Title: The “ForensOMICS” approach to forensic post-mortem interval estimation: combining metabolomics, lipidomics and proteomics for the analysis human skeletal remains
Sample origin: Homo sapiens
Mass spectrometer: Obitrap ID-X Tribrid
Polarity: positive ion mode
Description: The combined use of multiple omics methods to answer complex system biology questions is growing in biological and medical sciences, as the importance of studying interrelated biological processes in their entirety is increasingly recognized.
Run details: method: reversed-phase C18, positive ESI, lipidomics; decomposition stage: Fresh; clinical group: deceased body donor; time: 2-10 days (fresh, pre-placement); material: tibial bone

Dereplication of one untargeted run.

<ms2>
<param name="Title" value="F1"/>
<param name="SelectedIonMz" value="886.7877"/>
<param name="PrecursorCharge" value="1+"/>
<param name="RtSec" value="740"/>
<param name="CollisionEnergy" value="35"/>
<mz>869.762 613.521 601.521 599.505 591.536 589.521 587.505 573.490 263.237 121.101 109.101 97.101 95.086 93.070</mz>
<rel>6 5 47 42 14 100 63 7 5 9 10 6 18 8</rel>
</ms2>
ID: triacylglycerol; TG 53:4; C56H100O6; [M+NH4]+.
Annotated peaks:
  m/z 93.070 C7H9+
  m/z 95.086 C7H11+
  m/z 97.101 C7H13+
  m/z 109.101 C8H13+
  m/z 263.237 C18H31O+
  m/z 573.490 C37H65O4+
  m/z 587.505 C38H67O4+
  m/z 589.521 C38H69O4+
  m/z 591.536 C38H71O4+
  m/z 599.505 C39H67O4+
  m/z 601.521 C39H69O4+
  m/z 613.521 C40H69O4+
  m/z 869.762 C56H101O6+ (loss of NH3)

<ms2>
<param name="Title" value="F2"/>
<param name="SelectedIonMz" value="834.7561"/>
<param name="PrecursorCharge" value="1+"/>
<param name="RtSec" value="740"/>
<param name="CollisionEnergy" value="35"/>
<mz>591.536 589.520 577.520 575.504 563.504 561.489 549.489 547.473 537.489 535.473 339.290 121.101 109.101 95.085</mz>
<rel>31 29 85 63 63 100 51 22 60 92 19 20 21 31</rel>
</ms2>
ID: Lipid: TG 49:2 (C52H96O6, [M+NH4]+).
Annotated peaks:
  m/z 95.085 C7H11+
  m/z 109.101 C8H13+
  m/z 339.290 C21H39O3+
  m/z 535.473 C34H63O4+
  m/z 537.489 C34H65O4+
  m/z 547.473 C35H63O4+
  m/z 549.489 C35H65O4+
  m/z 561.489 C36H65O4+
  m/z 563.504 C36H67O4+
  m/z 575.504 C37H67O4+
  m/z 577.520 C37H69O4+
  m/z 589.520 C38H69O4+
  m/z 591.536 C38H71O4+

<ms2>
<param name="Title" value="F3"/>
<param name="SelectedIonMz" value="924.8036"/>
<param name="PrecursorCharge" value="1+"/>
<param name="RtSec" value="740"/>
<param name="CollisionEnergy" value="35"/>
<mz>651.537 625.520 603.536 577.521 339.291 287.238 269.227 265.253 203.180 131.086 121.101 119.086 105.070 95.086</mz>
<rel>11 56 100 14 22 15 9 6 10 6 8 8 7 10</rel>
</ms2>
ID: Lipid: TG 56:6 (C59H102O6, [M+NH4]+).
Annotated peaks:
  m/z 95.086 C7H11+
  m/z 105.070 C8H9+
  m/z 119.086 C9H11+
  m/z 131.086 C10H11+
  m/z 203.180 C15H23+
  m/z 265.253 C18H33O+
  m/z 269.227 C20H29+
  m/z 287.238 C20H31O+
  m/z 339.291 C21H39O3+
  m/z 577.521 C37H69O4+
  m/z 603.536 C39H71O4+
  m/z 625.520 C41H69O4+
  m/z 651.537 C43H71O4+

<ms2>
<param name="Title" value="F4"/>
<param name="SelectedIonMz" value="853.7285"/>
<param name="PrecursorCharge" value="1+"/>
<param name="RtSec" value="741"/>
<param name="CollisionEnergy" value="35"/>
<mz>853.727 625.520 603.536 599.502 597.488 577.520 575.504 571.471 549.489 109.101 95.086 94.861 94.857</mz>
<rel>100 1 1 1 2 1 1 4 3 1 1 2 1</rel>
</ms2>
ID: Ion C53H98NaO6+, likely [M+Na]+ of C53H98O6; structure open. Class: Glycerolipids. Confidence 0.90.
Annotated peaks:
  m/z 95.086 C7H11+
  m/z 109.101 C8H13+
  m/z 549.489 C35H65O4+
  m/z 575.504 C37H67O4+
  m/z 577.520 C37H69O4+
  m/z 597.488 C37H66NaO4+
  m/z 603.536 C39H71O4+
  m/z 625.520 C39H70NaO4+
  m/z 853.727 C53H98NaO6+ precursor

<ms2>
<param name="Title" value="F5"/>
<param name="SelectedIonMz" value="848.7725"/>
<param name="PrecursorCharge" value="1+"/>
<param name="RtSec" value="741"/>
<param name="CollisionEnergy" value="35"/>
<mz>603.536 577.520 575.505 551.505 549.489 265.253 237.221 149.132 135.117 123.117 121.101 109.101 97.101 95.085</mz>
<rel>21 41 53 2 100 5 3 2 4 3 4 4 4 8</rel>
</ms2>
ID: Lipid: TG 50:2 (C53H98O6, [M+NH4]+).
Annotated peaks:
  m/z 95.085 C7H11+
  m/z 109.101 C8H13+
  m/z 265.253 C18H33O+
  m/z 549.489 C35H65O4+
  m/z 575.505 C37H67O4+
  m/z 577.520 C37H69O4+
  m/z 603.536 C39H71O4+

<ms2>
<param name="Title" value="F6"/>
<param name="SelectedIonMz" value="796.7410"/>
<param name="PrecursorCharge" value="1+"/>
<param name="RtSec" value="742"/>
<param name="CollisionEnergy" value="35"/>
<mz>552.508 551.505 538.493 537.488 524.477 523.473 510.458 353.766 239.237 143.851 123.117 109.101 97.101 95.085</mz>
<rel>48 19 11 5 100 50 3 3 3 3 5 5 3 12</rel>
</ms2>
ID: Lipid: TG 46:0 (C49H94O6, [M+NH4]+).
Annotated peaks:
  m/z 95.085 C7H11+
  m/z 109.101 C8H13+
  m/z 123.117 C9H15+
  m/z 523.473 C33H63O4+
  m/z 537.488 C34H65O4+
  m/z 551.505 C35H67O4+

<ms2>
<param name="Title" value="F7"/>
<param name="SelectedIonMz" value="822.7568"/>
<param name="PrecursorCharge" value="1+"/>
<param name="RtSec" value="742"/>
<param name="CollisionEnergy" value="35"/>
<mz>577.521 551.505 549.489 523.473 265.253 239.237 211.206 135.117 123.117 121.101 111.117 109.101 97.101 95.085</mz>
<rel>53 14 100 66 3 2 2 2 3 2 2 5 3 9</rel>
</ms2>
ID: triacylglycerol; TG 48:1; C51H96O6; [M+NH4]+.
Annotated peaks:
  m/z 95.085 C7H11+
  m/z 109.101 C8H13+
  m/z 523.473 C33H63O4+
  m/z 549.489 C35H65O4+
  m/z 551.505 C35H67O4+
  m/z 577.521 C37H69O4+

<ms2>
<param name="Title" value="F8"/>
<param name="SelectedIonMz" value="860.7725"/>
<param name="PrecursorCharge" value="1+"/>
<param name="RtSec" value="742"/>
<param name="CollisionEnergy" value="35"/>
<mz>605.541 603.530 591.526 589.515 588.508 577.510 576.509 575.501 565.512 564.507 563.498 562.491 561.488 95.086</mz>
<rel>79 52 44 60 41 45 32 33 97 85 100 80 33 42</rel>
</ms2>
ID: Lipid: TG 51:3 (C54H98O6, [M+NH4]+).
Annotated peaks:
  m/z 95.086 C7H11+
  m/z 561.488 C36H65O4+

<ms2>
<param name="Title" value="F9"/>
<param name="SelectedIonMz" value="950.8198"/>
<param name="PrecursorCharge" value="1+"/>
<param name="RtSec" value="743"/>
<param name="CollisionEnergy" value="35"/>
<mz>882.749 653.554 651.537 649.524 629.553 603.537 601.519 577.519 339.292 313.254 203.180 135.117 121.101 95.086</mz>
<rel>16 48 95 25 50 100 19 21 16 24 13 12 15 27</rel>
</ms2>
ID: The ion is C61H108NO6+. Confidence 1.00.
Annotated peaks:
  m/z 95.086 C7H11+
  m/z 203.180 C15H23+
  m/z 313.254 C22H33O+
  m/z 339.292 C24H37N+•
  m/z 577.519 C37H69O4+
  m/z 601.519 C39H69O4+
  m/z 651.537 C43H71O4+
  m/z 653.554 C43H73O4+
  m/z 882.749 C60H98O4+•

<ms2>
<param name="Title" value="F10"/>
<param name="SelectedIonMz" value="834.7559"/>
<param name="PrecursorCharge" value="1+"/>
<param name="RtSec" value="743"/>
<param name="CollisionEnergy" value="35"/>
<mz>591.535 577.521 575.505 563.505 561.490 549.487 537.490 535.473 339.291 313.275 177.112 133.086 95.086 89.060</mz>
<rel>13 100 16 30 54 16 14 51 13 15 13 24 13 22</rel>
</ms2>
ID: [M+NH4]+ of TG 49:2, C52H96O6 (rule-based lipid annotation). Sum composition; the individual chains are not resolved.
Annotated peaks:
  m/z 95.086 C7H11+
  m/z 313.275 C19H37O3+
  m/z 339.291 C21H39O3+
  m/z 535.473 C34H63O4+
  m/z 537.490 C34H65O4+
  m/z 549.487 C35H65O4+
  m/z 561.490 C36H65O4+
  m/z 563.505 C36H67O4+
  m/z 575.505 C37H67O4+
  m/z 577.521 C37H69O4+
  m/z 591.535 C38H71O4+

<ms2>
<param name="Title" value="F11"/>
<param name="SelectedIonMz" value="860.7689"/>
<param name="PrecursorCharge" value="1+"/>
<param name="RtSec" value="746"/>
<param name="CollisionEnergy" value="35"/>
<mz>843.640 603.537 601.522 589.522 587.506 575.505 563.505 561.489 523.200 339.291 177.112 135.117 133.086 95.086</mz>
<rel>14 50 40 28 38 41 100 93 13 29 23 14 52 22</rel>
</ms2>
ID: Lipid: TG 51:3 (C54H98O6, [M+NH4]+). Sum composition; the individual chains are not resolved.
Annotated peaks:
  m/z 95.086 C7H11+
  m/z 339.291 C21H39O3+
  m/z 561.489 C36H65O4+
  m/z 563.505 C36H67O4+
  m/z 575.505 C37H67O4+
  m/z 587.506 C38H67O4+
  m/z 603.537 C39H71O4+

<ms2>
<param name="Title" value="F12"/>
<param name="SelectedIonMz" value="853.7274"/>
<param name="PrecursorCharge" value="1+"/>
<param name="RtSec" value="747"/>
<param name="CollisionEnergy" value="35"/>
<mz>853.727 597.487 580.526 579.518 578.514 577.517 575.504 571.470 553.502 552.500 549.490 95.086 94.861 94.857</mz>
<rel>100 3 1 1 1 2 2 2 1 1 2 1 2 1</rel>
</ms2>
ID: Ion C53H98NaO6+, likely [M+Na]+ of C53H98O6; structure open. Confidence 0.97.
Annotated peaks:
  m/z 95.086 C7H11+
  m/z 549.490 C35H65O4+
  m/z 575.504 C37H67O4+
  m/z 577.517 C35H70NaO4+
  m/z 597.487 C37H66NaO4+
  m/z 853.727 C53H98NaO6+ precursor

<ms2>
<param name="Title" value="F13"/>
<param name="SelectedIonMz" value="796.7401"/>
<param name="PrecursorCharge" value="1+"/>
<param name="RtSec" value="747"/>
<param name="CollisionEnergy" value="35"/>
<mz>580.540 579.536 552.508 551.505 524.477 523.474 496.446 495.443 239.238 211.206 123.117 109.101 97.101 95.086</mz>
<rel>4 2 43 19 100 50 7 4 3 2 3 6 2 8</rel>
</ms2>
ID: [M+NH4]+ of TG 46:0, C49H94O6 (rule-based lipid annotation).
Annotated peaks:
  m/z 95.086 C7H11+
  m/z 109.101 C8H13+
  m/z 495.443 C31H59O4+
  m/z 523.474 C33H63O4+
  m/z 551.505 C35H67O4+

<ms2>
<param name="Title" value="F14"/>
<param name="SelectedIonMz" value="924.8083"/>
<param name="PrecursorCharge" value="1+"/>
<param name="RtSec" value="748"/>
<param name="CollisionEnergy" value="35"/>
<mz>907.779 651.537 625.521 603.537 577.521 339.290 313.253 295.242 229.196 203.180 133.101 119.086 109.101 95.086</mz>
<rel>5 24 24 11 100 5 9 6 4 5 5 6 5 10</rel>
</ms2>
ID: [M+NH4]+ of TG 56:6, C59H102O6 (rule-based lipid annotation).
Annotated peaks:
  m/z 95.086 C7H11+
  m/z 109.101 C8H13+
  m/z 119.086 C9H11+
  m/z 133.101 C10H13+
  m/z 203.180 C15H23+
  m/z 229.196 C17H25+
  m/z 295.242 C22H31+
  m/z 313.253 C22H33O+
  m/z 339.290 C21H39O3+
  m/z 577.521 C37H69O4+
  m/z 603.537 C39H71O4+
  m/z 625.521 C41H69O4+
  m/z 651.537 C43H71O4+
  m/z 907.779 C59H103O6+ (loss of NH3)

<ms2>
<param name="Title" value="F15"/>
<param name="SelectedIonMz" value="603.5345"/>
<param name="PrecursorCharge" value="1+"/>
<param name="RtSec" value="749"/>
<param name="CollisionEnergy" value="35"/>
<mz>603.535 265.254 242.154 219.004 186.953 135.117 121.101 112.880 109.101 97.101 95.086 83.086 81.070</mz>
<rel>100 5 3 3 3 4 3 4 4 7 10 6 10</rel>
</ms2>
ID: Ion C39H71O4+, likely [M+H-H2O]+ of C39H72O5; structure open. Confidence 0.95.
Annotated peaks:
  m/z 81.070 C6H9+
  m/z 83.086 C6H11+
  m/z 95.086 C7H11+
  m/z 97.101 C7H13+
  m/z 109.101 C8H13+
  m/z 603.535 C39H71O4+ precursor

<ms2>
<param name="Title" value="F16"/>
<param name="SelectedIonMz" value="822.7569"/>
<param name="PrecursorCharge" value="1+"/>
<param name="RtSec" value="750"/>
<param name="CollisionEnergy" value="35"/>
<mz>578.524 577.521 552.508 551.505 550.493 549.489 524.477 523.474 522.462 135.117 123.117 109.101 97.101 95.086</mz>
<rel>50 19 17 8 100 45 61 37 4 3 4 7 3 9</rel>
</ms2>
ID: Level 3: TG 48:1 | C51H96O6 | [M+NH4]+.
Annotated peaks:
  m/z 95.086 C7H11+
  m/z 109.101 C8H13+
  m/z 523.474 C33H63O4+
  m/z 549.489 C35H65O4+
  m/z 551.505 C35H67O4+
  m/z 577.521 C37H69O4+

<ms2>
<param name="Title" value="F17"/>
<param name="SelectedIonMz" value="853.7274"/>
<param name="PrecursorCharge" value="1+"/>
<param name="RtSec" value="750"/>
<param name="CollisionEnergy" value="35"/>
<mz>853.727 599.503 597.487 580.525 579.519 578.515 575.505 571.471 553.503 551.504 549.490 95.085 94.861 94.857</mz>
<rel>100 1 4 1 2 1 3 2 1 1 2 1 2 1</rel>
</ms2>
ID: Ion C53H98NaO6+, likely [M+Na]+ of C53H98O6; structure open. Confidence 0.97.
Annotated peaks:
  m/z 95.085 C7H11+
  m/z 549.490 C35H65O4+
  m/z 551.504 C35H67O4+
  m/z 575.505 C37H67O4+
  m/z 597.487 C37H66NaO4+
  m/z 853.727 C53H98NaO6+ precursor

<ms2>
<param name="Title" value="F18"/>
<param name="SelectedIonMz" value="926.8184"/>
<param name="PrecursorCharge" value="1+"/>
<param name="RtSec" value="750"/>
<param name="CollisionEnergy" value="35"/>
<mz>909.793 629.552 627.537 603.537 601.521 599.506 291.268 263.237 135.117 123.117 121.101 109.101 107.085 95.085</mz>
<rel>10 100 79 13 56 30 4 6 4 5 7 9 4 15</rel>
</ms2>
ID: [M+NH4]+ of TG 56:5, C59H104O6 (rule-based lipid annotation).
Annotated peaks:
  m/z 95.085 C7H11+
  m/z 109.101 C8H13+
  m/z 123.117 C9H15+
  m/z 263.237 C18H31O+
  m/z 599.506 C39H67O4+
  m/z 601.521 C39H69O4+
  m/z 603.537 C39H71O4+
  m/z 627.537 C41H71O4+
  m/z 629.552 C41H73O4+
  m/z 909.793 C59H105O6+ (loss of NH3)

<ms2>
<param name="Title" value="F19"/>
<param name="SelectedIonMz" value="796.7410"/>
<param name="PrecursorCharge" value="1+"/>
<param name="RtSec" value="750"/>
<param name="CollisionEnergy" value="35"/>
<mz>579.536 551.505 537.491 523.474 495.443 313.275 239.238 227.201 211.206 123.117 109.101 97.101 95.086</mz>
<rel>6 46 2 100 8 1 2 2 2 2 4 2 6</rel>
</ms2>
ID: Lipid: TG 46:0 (C49H94O6, [M+NH4]+).
Annotated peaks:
  m/z 95.086 C7H11+
  m/z 495.443 C31H59O4+
  m/z 523.474 C33H63O4+
  m/z 551.505 C35H67O4+
  m/z 579.536 C37H71O4+

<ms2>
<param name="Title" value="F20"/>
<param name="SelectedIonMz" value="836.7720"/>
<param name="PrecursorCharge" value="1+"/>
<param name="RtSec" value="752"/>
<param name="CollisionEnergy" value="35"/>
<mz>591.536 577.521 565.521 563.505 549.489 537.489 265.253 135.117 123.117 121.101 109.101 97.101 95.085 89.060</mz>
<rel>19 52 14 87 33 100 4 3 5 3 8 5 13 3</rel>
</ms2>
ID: Lipid: TG 49:1 (C52H98O6, [M+NH4]+).
Annotated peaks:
  m/z 95.085 C7H11+
  m/z 97.101 C7H13+
  m/z 109.101 C8H13+
  m/z 123.117 C9H15+
  m/z 537.489 C34H65O4+
  m/z 549.489 C35H65O4+
  m/z 563.505 C36H67O4+
  m/z 565.521 C36H69O4+
  m/z 577.521 C37H69O4+
  m/z 591.536 C38H71O4+

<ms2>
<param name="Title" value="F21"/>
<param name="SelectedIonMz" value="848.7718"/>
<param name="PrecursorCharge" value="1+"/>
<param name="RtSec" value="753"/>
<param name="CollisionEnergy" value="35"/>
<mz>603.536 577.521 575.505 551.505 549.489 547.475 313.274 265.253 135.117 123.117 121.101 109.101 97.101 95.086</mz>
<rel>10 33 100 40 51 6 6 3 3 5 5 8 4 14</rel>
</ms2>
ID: [M+NH4]+ of TG 50:2, C53H98O6 (rule-based lipid annotation).
Annotated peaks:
  m/z 95.086 C7H11+
  m/z 97.101 C7H13+
  m/z 109.101 C8H13+
  m/z 123.117 C9H15+
  m/z 313.274 C19H37O3+
  m/z 549.489 C35H65O4+
  m/z 551.505 C35H67O4+
  m/z 575.505 C37H67O4+
  m/z 577.521 C37H69O4+
  m/z 603.536 C39H71O4+

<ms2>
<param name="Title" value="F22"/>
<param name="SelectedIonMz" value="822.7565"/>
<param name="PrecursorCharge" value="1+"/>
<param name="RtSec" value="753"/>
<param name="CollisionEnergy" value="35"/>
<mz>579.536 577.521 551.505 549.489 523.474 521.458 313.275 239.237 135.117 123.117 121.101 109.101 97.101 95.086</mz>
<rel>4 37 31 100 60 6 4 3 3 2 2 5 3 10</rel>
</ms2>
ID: [M+NH4]+ of TG 48:1, C51H96O6 (rule-based lipid annotation).
Annotated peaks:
  m/z 95.086 C7H11+
  m/z 109.101 C8H13+
  m/z 521.458 C33H61O4+
  m/z 523.474 C33H63O4+
  m/z 549.489 C35H65O4+
  m/z 551.505 C35H67O4+
  m/z 577.521 C37H69O4+
  m/z 579.536 C37H71O4+

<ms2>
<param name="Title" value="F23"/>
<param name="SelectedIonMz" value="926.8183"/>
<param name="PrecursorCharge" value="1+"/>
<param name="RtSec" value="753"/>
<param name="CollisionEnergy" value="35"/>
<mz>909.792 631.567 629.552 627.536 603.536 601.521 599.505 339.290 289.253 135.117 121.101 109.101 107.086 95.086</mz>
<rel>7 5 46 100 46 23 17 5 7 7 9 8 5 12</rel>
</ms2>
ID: triacylglycerol; TG 56:5; C59H104O6; [M+NH4]+.
Annotated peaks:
  m/z 95.086 C7H11+
  m/z 107.086 C8H11+
  m/z 109.101 C8H13+
  m/z 289.253 C20H33O+
  m/z 339.290 C21H39O3+
  m/z 599.505 C39H67O4+
  m/z 601.521 C39H69O4+
  m/z 603.536 C39H71O4+
  m/z 627.536 C41H71O4+
  m/z 629.552 C41H73O4+
  m/z 631.567 C41H75O4+
  m/z 909.792 C59H105O6+ (loss of NH3)

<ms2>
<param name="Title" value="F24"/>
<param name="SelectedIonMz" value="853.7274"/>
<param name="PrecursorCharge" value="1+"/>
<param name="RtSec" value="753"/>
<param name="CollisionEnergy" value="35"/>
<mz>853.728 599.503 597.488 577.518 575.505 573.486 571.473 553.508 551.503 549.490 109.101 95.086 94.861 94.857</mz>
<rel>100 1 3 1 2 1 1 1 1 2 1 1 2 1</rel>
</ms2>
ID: Ion C53H98NaO6+, likely [M+Na]+ of C53H98O6; structure open. Confidence 0.96.
Annotated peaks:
  m/z 95.086 C7H11+
  m/z 109.101 C8H13+
  m/z 549.490 C35H65O4+
  m/z 571.473 C37H63O4+
  m/z 575.505 C37H67O4+
  m/z 597.488 C37H66NaO4+
  m/z 853.728 C53H98NaO6+ precursor

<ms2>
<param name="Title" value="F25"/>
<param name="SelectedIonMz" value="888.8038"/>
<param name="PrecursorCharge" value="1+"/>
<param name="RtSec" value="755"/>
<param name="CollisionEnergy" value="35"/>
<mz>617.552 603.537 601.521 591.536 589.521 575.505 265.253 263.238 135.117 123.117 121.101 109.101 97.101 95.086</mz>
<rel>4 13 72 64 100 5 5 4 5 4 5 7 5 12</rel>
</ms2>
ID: Level 3: TG 53:3 | C56H102O6 | [M+NH4]+.
Annotated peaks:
  m/z 95.086 C7H11+
  m/z 97.101 C7H13+
  m/z 109.101 C8H13+
  m/z 263.238 C18H31O+
  m/z 265.253 C18H33O+
  m/z 575.505 C37H67O4+
  m/z 589.521 C38H69O4+
  m/z 591.536 C38H71O4+
  m/z 601.521 C39H69O4+
  m/z 603.537 C39H71O4+
  m/z 617.552 C40H73O4+

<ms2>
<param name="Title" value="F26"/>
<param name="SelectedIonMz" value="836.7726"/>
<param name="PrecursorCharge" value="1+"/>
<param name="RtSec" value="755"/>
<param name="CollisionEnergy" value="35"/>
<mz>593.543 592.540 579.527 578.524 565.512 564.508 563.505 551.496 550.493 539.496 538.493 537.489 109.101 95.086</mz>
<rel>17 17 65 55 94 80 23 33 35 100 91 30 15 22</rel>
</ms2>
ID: Level 3: TG 49:1 | C52H98O6 | [M+NH4]+.
Annotated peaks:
  m/z 95.086 C7H11+
  m/z 109.101 C8H13+
  m/z 537.489 C34H65O4+
  m/z 563.505 C36H67O4+

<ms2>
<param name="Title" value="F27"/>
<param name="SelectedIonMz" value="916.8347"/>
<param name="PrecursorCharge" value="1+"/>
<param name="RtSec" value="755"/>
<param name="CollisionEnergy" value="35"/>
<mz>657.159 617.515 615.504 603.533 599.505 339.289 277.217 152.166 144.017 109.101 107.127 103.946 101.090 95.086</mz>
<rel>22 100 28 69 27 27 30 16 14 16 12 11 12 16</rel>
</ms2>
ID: Ion C58H110NO6+, likely [M+NH4]+ of C58H106O6; structure open. Confidence 0.96.
Annotated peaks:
  m/z 95.086 C7H11+
  m/z 109.101 C8H13+
  m/z 277.217 C18H29O2+
  m/z 339.289 C21H39O3+
  m/z 603.533 C39H71O4+
  m/z 617.515 C39H69O5+

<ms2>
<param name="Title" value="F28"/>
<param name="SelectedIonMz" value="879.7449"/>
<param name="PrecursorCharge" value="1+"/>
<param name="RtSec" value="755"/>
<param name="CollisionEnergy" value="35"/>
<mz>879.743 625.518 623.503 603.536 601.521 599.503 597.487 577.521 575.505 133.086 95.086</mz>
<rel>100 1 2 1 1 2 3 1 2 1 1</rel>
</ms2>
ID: Ion C55H100NaO6+, likely [M+Na]+ of C55H100O6; structure open. Confidence 0.97.
Annotated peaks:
  m/z 95.086 C7H11+
  m/z 575.505 C37H67O4+
  m/z 577.521 C37H69O4+
  m/z 601.521 C39H69O4+
  m/z 603.536 C39H71O4+
  m/z 623.503 C39H68NaO4+
  m/z 879.743 C55H100NaO6+ precursor

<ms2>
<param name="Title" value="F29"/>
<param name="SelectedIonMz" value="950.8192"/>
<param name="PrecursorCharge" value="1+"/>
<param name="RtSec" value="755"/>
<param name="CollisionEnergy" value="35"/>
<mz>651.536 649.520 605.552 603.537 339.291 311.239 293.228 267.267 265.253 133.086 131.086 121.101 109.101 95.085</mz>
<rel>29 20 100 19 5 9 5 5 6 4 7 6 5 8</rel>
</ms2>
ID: Ion C61H108NO6+, likely [M+NH4]+ of C61H104O6; structure open. Confidence 0.91.
Annotated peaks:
  m/z 95.085 C7H11+
  m/z 109.101 C8H13+
  m/z 131.086 C10H11+
  m/z 265.253 C18H33O+
  m/z 293.228 C22H29+
  m/z 339.291 C21H39O3+
  m/z 603.537 C39H71O4+
  m/z 605.552 C39H73O4+
  m/z 649.520 C43H69O4+
  m/z 651.536 C43H71O4+

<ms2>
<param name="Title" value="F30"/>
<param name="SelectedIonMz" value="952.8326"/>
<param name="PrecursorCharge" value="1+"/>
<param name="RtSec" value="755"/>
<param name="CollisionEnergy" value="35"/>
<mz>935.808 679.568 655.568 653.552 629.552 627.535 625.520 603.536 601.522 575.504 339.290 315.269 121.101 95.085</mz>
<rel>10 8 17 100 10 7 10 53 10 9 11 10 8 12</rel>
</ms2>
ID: Ion C61H110NO6+, likely [M+NH4]+ of C61H106O6; structure open. Confidence 0.99.
Annotated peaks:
  m/z 95.085 C7H11+
  m/z 315.269 C22H35O+
  m/z 339.290 C21H39O3+
  m/z 575.504 C37H67O4+
  m/z 601.522 C39H69O4+
  m/z 603.536 C39H71O4+
  m/z 625.520 C41H69O4+
  m/z 627.535 C41H71O4+
  m/z 629.552 C41H73O4+
  m/z 653.552 C43H73O4+
  m/z 655.568 C43H75O4+
  m/z 679.568 C45H75O4+
  m/z 935.808 C61H107O6+ (loss of NH3)

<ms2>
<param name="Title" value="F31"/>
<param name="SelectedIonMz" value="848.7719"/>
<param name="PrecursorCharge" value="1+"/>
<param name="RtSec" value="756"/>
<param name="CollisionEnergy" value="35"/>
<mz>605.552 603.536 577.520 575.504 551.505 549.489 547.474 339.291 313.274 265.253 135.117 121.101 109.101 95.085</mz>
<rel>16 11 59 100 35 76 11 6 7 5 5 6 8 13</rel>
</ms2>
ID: Level 3: TG 50:2 | C53H98O6 | [M+NH4]+.
Annotated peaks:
  m/z 95.085 C7H11+
  m/z 109.101 C8H13+
  m/z 265.253 C18H33O+
  m/z 313.274 C19H37O3+
  m/z 339.291 C21H39O3+
  m/z 547.474 C35H63O4+
  m/z 549.489 C35H65O4+
  m/z 551.505 C35H67O4+
  m/z 575.504 C37H67O4+
  m/z 577.520 C37H69O4+
  m/z 603.536 C39H71O4+
  m/z 605.552 C39H73O4+

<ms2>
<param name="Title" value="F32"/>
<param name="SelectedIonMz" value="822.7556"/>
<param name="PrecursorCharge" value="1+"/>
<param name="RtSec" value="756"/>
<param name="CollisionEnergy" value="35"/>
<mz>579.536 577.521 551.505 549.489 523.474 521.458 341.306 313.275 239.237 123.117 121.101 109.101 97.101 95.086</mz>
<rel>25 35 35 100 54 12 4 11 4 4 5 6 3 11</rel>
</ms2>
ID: Level 3: TG 48:1 | C51H96O6 | [M+NH4]+.
Annotated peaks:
  m/z 95.086 C7H11+
  m/z 109.101 C8H13+
  m/z 313.275 C19H37O3+
  m/z 341.306 C21H41O3+
  m/z 521.458 C33H61O4+
  m/z 523.474 C33H63O4+
  m/z 549.489 C35H65O4+
  m/z 551.505 C35H67O4+
  m/z 577.521 C37H69O4+
  m/z 579.536 C37H71O4+

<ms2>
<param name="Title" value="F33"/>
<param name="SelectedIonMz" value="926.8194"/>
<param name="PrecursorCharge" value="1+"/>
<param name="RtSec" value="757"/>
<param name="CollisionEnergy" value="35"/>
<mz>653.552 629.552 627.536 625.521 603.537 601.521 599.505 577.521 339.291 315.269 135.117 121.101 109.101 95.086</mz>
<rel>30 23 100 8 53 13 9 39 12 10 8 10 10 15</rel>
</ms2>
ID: Level 3: TG 56:5 | C59H104O6 | [M+NH4]+.
Annotated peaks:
  m/z 95.086 C7H11+
  m/z 109.101 C8H13+
  m/z 315.269 C22H35O+
  m/z 339.291 C21H39O3+
  m/z 577.521 C37H69O4+
  m/z 599.505 C39H67O4+
  m/z 601.521 C39H69O4+
  m/z 603.537 C39H71O4+
  m/z 625.521 C41H69O4+
  m/z 627.536 C41H71O4+
  m/z 629.552 C41H73O4+
  m/z 653.552 C43H73O4+
